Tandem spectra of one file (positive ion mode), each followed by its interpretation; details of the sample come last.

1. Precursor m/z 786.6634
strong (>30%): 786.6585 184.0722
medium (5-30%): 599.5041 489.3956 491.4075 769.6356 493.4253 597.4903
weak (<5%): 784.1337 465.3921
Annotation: triacylglycerol; TG 46:5; C49H84O6; [M+NH4]+. Observed at 9.2 min.
Assigned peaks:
m/z 465.3921 C29H53O4+
m/z 489.3956 C31H53O4+
m/z 491.4075 C31H55O4+
m/z 493.4253 C31H57O4+
m/z 597.4903 C39H65O4+
m/z 599.5041 C39H67O4+
m/z 769.6356 C49H85O6+ (NH3 lost)
m/z 786.6585 C49H88NO6+ precursor

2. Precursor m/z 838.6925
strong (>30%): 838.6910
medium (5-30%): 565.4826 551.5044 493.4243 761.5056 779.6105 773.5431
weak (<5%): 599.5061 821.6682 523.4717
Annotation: Composition C53H92NO6+; not identified further. Class: Glycerolipids. Confidence 0.97. Observed at 9.5 min.
Assigned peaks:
m/z 493.4243 C31H57O4+
m/z 523.4717 C33H63O4+
m/z 565.4826 C35H65O5+
m/z 599.5061 C39H67O4+
m/z 821.6682 C53H89O6+ (NH3 lost)
m/z 838.6910 C53H92NO6+ precursor

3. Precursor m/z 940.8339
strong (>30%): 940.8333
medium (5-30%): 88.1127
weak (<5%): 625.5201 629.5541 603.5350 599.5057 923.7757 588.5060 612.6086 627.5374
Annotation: Composition C60H110NO6+; not identified further. Class: Glycerolipids. Confidence 0.91. Observed at 10.1 min.
Assigned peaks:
m/z 588.5060 C38H68O4+•
m/z 599.5057 C39H67O4+
m/z 603.5350 C39H71O4+
m/z 612.6086 C42H78NO+
m/z 625.5201 C41H69O4+
m/z 627.5374 C41H71O4+
m/z 940.8333 C60H110NO6+ precursor

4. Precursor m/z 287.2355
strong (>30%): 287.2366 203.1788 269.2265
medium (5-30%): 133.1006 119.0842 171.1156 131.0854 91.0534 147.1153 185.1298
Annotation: Composition C20H31O+; not identified further. Confidence 1.00. Observed at 10.2 min.
Assigned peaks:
m/z 91.0534 C7H7+
m/z 119.0842 C9H11+
m/z 131.0854 C10H11+
m/z 133.1006 C10H13+
m/z 147.1153 C11H15+
m/z 171.1156 C13H15+
m/z 203.1788 C15H23+ (C5H8O lost)
m/z 269.2265 C20H29+ (H2O lost)
m/z 287.2366 C20H31O+ precursor

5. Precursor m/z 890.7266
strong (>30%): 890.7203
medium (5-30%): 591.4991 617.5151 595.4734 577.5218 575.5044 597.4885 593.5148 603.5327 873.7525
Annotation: Composition C57H96NO6+; not identified further. Class: Glycerolipids. Confidence 0.99. Observed at 9.5 min.
Assigned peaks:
m/z 577.5218 C40H67NO+•
m/z 591.4991 C37H67O5+
m/z 593.5148 C37H69O5+
m/z 595.4734 C39H63O4+
m/z 597.4885 C39H65O4+
m/z 603.5327 C39H71O4+
m/z 890.7203 C57H96NO6+ precursor

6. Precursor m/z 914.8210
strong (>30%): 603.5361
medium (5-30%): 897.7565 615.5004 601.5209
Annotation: Likely formula C58H104O6 ([M+NH4]+, ion C58H108NO6+). Class: Glycerolipids. Confidence 0.99. Observed at 10.0 min.
Assigned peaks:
m/z 601.5209 C39H69O4+
m/z 603.5361 C39H71O4+
m/z 615.5004 C39H67O5+

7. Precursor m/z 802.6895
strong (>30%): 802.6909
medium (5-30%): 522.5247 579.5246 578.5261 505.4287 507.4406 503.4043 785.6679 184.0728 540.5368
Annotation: Formula only (level 4): ion C50H92NO6+; adduct uncertain. Observed at 9.6 min.
Assigned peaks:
m/z 184.0728 C9H12O4+•
m/z 507.4406 C32H59O4+
m/z 522.5247 C34H68NO2+
m/z 540.5368 C34H70NO3+
m/z 785.6679 C50H89O6+ (NH3 lost)
m/z 802.6909 C50H92NO6+ precursor

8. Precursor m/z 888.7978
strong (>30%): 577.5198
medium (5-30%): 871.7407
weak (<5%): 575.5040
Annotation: Likely formula C56H102O6 ([M+NH4]+, ion C56H106NO6+). Confidence 0.91. Observed at 10.0 min.
Assigned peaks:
m/z 575.5040 C37H67O4+
m/z 577.5198 C37H69O4+

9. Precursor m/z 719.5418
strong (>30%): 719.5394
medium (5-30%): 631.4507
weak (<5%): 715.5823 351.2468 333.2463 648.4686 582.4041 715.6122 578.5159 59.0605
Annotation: Not annotated. Observed at 9.2 min.

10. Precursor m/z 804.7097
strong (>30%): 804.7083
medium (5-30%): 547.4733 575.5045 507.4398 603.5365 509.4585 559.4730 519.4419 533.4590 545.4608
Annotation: Composition C50H94NO6+; not identified further. Class: Glycerolipids. Confidence 0.98. Observed at 9.8 min.
Assigned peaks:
m/z 507.4398 C32H59O4+
m/z 509.4585 C32H61O4+
m/z 519.4419 C33H59O4+
m/z 547.4733 C35H63O4+
m/z 559.4730 C36H63O4+
m/z 575.5045 C37H67O4+
m/z 603.5365 C39H71O4+
m/z 804.7083 C50H94NO6+ precursor

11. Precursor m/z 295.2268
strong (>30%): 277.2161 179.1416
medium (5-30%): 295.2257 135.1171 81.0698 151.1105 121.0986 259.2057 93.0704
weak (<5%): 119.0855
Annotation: Composition C18H31O3+; not identified further. Confidence 1.00. Observed at 9.5 min.
Assigned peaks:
m/z 81.0698 C6H9+
m/z 93.0704 C7H9+
m/z 119.0855 C9H11+
m/z 135.1171 C10H15+
m/z 151.1105 C10H15O+
m/z 179.1416 C12H19O+
m/z 259.2057 C18H27O+ (2 H2O lost)
m/z 277.2161 C18H29O2+ (H2O lost)
m/z 295.2257 C18H31O3+ precursor

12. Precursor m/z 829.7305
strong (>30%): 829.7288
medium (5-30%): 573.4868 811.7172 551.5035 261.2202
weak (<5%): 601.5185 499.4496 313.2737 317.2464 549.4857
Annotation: Likely formula C53H96O6 ([M+H]+, ion C53H97O6+). Class: Glycerolipids. Confidence 0.99. Observed at 10.2 min.
Assigned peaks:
m/z 261.2202 C18H29O+
m/z 313.2737 C19H37O3+
m/z 317.2464 C21H33O2+
m/z 499.4496 C34H59O2+
m/z 549.4857 C35H65O4+
m/z 551.5035 C35H67O4+
m/z 573.4868 C37H65O4+
m/z 601.5185 C39H69O4+
m/z 811.7172 C53H95O5+ (H2O lost)
m/z 829.7288 C53H97O6+ precursor

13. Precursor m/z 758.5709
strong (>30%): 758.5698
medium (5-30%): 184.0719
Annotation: Likely formula C42H80NO8P ([M+H]+, ion C42H81NO8P+). Class: Glycerophospholipids. Confidence 0.96. Observed at 9.6 min.
Assigned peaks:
m/z 184.0719 C5H15NO4P+
m/z 758.5698 C42H81NO8P+ precursor

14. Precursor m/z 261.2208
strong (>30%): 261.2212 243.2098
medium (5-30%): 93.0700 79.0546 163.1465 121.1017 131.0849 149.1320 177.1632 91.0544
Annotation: Composition C18H29O+; not identified further. Class: Fatty Acyls. Confidence 1.00. Observed at 10.3 min.
Assigned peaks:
m/z 79.0546 C6H7+
m/z 91.0544 C7H7+
m/z 93.0700 C7H9+
m/z 121.1017 C9H13+
m/z 131.0849 C10H11+
m/z 149.1320 C11H17+
m/z 177.1632 C13H21+ (C5H8O lost)
m/z 243.2098 C18H27+ (H2O lost)
m/z 261.2212 C18H29O+ precursor

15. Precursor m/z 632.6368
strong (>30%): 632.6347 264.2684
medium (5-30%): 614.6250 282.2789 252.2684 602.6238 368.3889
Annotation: Composition C42H82NO2+; not identified further. Class: Sphingolipids. Confidence 1.00. Observed at 8.9 min.
Assigned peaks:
m/z 252.2684 C17H34N+
m/z 264.2684 C18H34N+
m/z 282.2789 C18H36NO+
m/z 368.3889 C24H50NO+
m/z 602.6238 C41H80NO+ (CH2O lost)
m/z 614.6250 C42H80NO+ (H2O lost)
m/z 632.6347 C42H82NO2+ precursor

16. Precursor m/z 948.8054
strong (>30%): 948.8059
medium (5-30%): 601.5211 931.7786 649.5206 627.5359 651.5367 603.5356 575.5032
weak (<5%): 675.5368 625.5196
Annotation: Composition C61H106NO6+; not identified further. Confidence 0.99. Observed at 10.3 min.
Assigned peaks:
m/z 575.5032 C37H67O4+
m/z 625.5196 C41H69O4+
m/z 649.5206 C43H69O4+
m/z 651.5367 C43H71O4+
m/z 675.5368 C45H71O4+
m/z 931.7786 C61H103O6+ (NH3 lost)
m/z 948.8059 C61H106NO6+ precursor

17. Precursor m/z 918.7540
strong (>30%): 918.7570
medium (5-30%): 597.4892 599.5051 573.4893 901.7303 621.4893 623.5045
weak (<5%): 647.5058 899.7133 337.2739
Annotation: Composition C59H100NO6+; not identified further. Confidence 1.00. Observed at 9.8 min.
Assigned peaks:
m/z 337.2739 C21H37O3+
m/z 621.4893 C41H65O4+
m/z 623.5045 C41H67O4+
m/z 647.5058 C43H67O4+
m/z 901.7303 C59H97O6+ (NH3 lost)
m/z 918.7570 C59H100NO6+ precursor

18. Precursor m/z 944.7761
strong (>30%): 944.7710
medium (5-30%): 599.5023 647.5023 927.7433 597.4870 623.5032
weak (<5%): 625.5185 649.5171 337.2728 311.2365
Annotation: triacylglycerol; TG 58:10; C61H98O6; [M+NH4]+. Observed at 9.9 min.
Assigned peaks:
m/z 311.2365 C22H31O+
m/z 337.2728 C21H37O3+
m/z 597.4870 C39H65O4+
m/z 599.5023 C39H67O4+
m/z 623.5032 C41H67O4+
m/z 625.5185 C41H69O4+
m/z 647.5023 C43H67O4+
m/z 649.5171 C43H69O4+
m/z 927.7433 C61H99O6+ (NH3 lost)
m/z 944.7710 C61H102NO6+ precursor

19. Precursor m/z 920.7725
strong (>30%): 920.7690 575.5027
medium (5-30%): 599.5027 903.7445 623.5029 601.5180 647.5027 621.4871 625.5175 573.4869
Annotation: Level 3: TG 56:8 | C59H98O6 | [M+NH4]+. Observed at 10.0 min.
Assigned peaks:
m/z 573.4869 C37H65O4+
m/z 575.5027 C37H67O4+
m/z 599.5027 C39H67O4+
m/z 601.5180 C39H69O4+
m/z 621.4871 C41H65O4+
m/z 623.5029 C41H67O4+
m/z 625.5175 C41H69O4+
m/z 647.5027 C43H67O4+
m/z 903.7445 C59H99O6+ (NH3 lost)
m/z 920.7690 C59H102NO6+ precursor

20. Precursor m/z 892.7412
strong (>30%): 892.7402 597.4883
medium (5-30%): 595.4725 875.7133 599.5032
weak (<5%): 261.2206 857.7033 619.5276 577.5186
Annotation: triacylglycerol; TG 54:8; C57H94O6; [M+NH4]+. Observed at 9.7 min.
Assigned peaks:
m/z 261.2206 C18H29O+
m/z 577.5186 C37H69O4+
m/z 595.4725 C39H63O4+
m/z 597.4883 C39H65O4+
m/z 599.5032 C39H67O4+
m/z 619.5276 C39H71O5+
m/z 857.7033 C57H93O5+ (H2O + NH3 lost)
m/z 875.7133 C57H95O6+ (NH3 lost)
m/z 892.7402 C57H98NO6+ precursor

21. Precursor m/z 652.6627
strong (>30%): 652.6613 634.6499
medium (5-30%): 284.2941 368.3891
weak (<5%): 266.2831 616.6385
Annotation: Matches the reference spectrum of Cer 42:0;O2: C42H85NO3, ion [M+H]+. Belongs to ceramide. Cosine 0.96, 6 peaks. Observed at 9.0 min.
Assigned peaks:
m/z 266.2831 C18H36N+
m/z 284.2941 C18H38NO+
m/z 368.3891 C24H50NO+
m/z 616.6385 C42H82NO+ (2 H2O lost)
m/z 634.6499 C42H84NO2+ (H2O lost)
m/z 652.6613 C42H86NO3+ precursor

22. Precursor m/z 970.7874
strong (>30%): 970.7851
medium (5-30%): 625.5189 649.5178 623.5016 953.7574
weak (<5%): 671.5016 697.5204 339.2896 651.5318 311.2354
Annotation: [M+NH4]+ of TG 60:11, C63H100O6 (rule-based lipid annotation). Observed at 10.0 min.
Assigned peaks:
m/z 311.2354 C22H31O+
m/z 339.2896 C21H39O3+
m/z 623.5016 C41H67O4+
m/z 625.5189 C41H69O4+
m/z 649.5178 C43H69O4+
m/z 651.5318 C43H71O4+
m/z 671.5016 C45H67O4+
m/z 697.5204 C47H69O4+
m/z 953.7574 C63H101O6+ (NH3 lost)
m/z 970.7851 C63H104NO6+ precursor

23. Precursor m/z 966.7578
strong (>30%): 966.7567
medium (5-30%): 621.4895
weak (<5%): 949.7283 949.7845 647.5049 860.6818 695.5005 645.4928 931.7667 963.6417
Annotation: Composition C63H100NO6+; not identified further. Class: Glycerolipids. Confidence 0.99. Observed at 9.8 min.
Assigned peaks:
m/z 695.5005 C47H67O4+
m/z 860.6818 C56H92O6+•
m/z 949.7283 C63H97O6+ (NH3 lost)
m/z 966.7567 C63H100NO6+ precursor

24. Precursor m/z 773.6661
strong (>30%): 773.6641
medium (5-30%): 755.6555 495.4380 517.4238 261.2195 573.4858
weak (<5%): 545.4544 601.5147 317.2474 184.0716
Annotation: Likely formula C49H88O6 ([M+H]+, ion C49H89O6+). Class: Glycerolipids. Confidence 0.99. Observed at 9.7 min.
Assigned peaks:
m/z 184.0716 C9H12O4+•
m/z 261.2195 C18H29O+
m/z 317.2474 C21H33O2+
m/z 495.4380 C31H59O4+
m/z 517.4238 C33H57O4+
m/z 545.4544 C35H61O4+
m/z 573.4858 C37H65O4+
m/z 601.5147 C39H69O4+
m/z 755.6555 C49H87O5+ (H2O lost)
m/z 773.6641 C49H89O6+ precursor

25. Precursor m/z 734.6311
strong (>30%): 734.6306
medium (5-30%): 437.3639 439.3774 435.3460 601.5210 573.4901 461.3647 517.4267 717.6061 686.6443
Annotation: Composition C45H84NO6+; not identified further. Class: Glycerolipids. Confidence 1.00. Observed at 9.0 min.
Assigned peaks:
m/z 435.3460 C27H47O4+
m/z 437.3639 C27H49O4+
m/z 439.3774 C27H51O4+
m/z 461.3647 C29H49O4+
m/z 517.4267 C33H57O4+
m/z 573.4901 C37H65O4+
m/z 717.6061 C45H81O6+ (NH3 lost)
m/z 734.6306 C45H84NO6+ precursor

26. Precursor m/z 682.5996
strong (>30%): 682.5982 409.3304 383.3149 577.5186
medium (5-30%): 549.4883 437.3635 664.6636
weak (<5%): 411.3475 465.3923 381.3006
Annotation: triacylglycerol; TG 38:1; C41H76O6; [M+NH4]+. Observed at 8.8 min.
Assigned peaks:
m/z 381.3006 C23H41O4+
m/z 383.3149 C23H43O4+
m/z 409.3304 C25H45O4+
m/z 411.3475 C25H47O4+
m/z 437.3635 C27H49O4+
m/z 465.3923 C29H53O4+
m/z 549.4883 C35H65O4+
m/z 577.5186 C37H69O4+
m/z 682.5982 C41H80NO6+ precursor

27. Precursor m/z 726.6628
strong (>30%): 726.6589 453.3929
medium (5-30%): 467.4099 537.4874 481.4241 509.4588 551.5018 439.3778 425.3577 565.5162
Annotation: Lipid: TG 41:0 (C44H84O6, [M+NH4]+). Observed at 9.6 min.
Assigned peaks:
m/z 439.3778 C27H51O4+
m/z 453.3929 C28H53O4+
m/z 467.4099 C29H55O4+
m/z 481.4241 C30H57O4+
m/z 509.4588 C32H61O4+
m/z 537.4874 C34H65O4+
m/z 551.5018 C35H67O4+
m/z 565.5162 C36H69O4+
m/z 726.6589 C44H88NO6+ precursor

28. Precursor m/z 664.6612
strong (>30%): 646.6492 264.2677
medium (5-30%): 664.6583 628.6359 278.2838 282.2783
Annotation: Cer 18:1;O2/25:0, C43H85NO3, [M+H]+; ceramide by its class-specific fragments. Observed at 9.1 min.
Assigned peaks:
m/z 264.2677 C18H34N+
m/z 278.2838 C19H36N+
m/z 282.2783 C18H36NO+
m/z 628.6359 C43H82NO+ (2 H2O lost)
m/z 646.6492 C43H84NO2+ (H2O lost)
m/z 664.6583 C43H86NO3+ precursor

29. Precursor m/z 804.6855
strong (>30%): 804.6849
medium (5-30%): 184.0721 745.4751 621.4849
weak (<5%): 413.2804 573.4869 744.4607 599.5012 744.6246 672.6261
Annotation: Level 3: PC O-38:0 | C46H94NO7P | [M+H]+. Observed at 8.9 min.
Assigned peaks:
m/z 184.0721 C5H15NO4P+
m/z 621.4849 C34H70O7P+
m/z 672.6261 C44H82NO3+
m/z 744.6246 C43H87NO6P+ (C3H8O lost)
m/z 804.6849 C46H95NO7P+ precursor

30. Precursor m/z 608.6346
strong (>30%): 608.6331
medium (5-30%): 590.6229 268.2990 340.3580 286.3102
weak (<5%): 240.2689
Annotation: Likely formula C40H81NO2 ([M+H]+, ion C40H82NO2+). Class: Fatty Acyls. Confidence 1.00. Observed at 9.0 min.
Assigned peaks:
m/z 240.2689 C16H34N+
m/z 268.2990 C18H38N+
m/z 286.3102 C18H40NO+
m/z 340.3580 C22H46NO+
m/z 590.6229 C40H80NO+ (H2O lost)
m/z 608.6331 C40H82NO2+ precursor
Possible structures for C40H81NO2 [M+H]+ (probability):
N-[(2S,3R)-3-hydroxyoctadecan-2-yl]docosanamide, CCCCCCCCCCCCCCCCCCCCCC(=O)NC(C)C(O)CCCCCCCCCCCCCCC: 0.30
CCCCCCCCCCCCCCCCCCCCCC(=O)NC(CO)CCCCCCCCCCCCCCCC (in silico): 0.05
other: 0.65

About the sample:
This injection: method: QTOF positive mode; run type: pooled QC
Data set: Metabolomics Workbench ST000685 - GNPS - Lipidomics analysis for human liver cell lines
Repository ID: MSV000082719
